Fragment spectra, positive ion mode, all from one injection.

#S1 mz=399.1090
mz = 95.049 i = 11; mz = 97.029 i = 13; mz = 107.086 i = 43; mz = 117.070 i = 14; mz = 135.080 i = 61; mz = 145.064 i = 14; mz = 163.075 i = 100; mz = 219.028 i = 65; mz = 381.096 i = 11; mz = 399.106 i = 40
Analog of 9-[[3-methyl-3-[(4-methyl-5-oxo-2H-furan-2-yl)methyl]oxiran-2-yl]methoxy]furo[3,2-g]chromen-7-one (CC1=CC(CC2(C)OC2COc2c3occc3cc3ccc(=O)oc23)OC1=O); mass difference +15.9949, +O. That gives C21H18O8 ([M+H]+). Most simply an extra oxygen (hydroxylated or oxidized form), position undetermined. Treat the relationship as a lead only. RT = 167 s.
Fragment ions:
  m/z 95.049 C6H7O+
  m/z 97.029 C5H5O2+
  m/z 107.086 C8H11+
  m/z 117.070 C9H9+
  m/z 135.080 C9H11O+
  m/z 145.064 C10H9O+
  m/z 163.075 C10H11O2+
  m/z 219.028 C11H7O5+
  m/z 381.096 C21H17O7+
  m/z 399.106 precursor

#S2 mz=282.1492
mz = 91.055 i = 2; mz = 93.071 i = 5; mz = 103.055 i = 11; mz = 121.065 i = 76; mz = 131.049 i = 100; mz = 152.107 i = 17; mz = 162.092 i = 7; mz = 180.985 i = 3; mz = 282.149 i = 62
C18H20NO2+; most likely C18H19NO2 as [M+H]+. No structure assigned. RT = 168 s.
Fragment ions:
  m/z 93.071 C7H9+
  m/z 103.055 C8H7+
  m/z 121.065 C8H9O+
  m/z 131.049 C9H7O+
  m/z 152.107 C9H14NO+
  m/z 162.092 C10H12NO+
  m/z 282.149 precursor
Candidates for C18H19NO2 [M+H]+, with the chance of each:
  CN(CCc1ccc(O)cc1)C(=O)C=Cc1ccccc1 (in silico) (20%)
  not listed (80%)

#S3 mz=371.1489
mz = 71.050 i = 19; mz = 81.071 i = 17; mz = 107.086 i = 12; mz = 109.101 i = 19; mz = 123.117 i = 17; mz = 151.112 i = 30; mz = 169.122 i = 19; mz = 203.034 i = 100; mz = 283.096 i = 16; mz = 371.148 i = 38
Composition C21H23O6+; not identified further. Class: Coumarins and derivatives. RT = 170 s.
Fragment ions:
  m/z 71.050 C4H7O+
  m/z 81.071 C6H9+
  m/z 107.086 C8H11+
  m/z 109.101 C8H13+
  m/z 123.117 C9H15+
  m/z 151.112 C10H15O+
  m/z 169.122 C10H17O2+
  m/z 203.034 C11H7O4+
  m/z 283.096 C17H15O4+
  m/z 371.148 precursor

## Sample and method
Source: Limonia acidissima
Instrument: Q Exactive
Material: leaves
Method: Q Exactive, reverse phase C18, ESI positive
Extract: ethyl acetate (100%)
Project: sdiv ecometabolomics toydataset
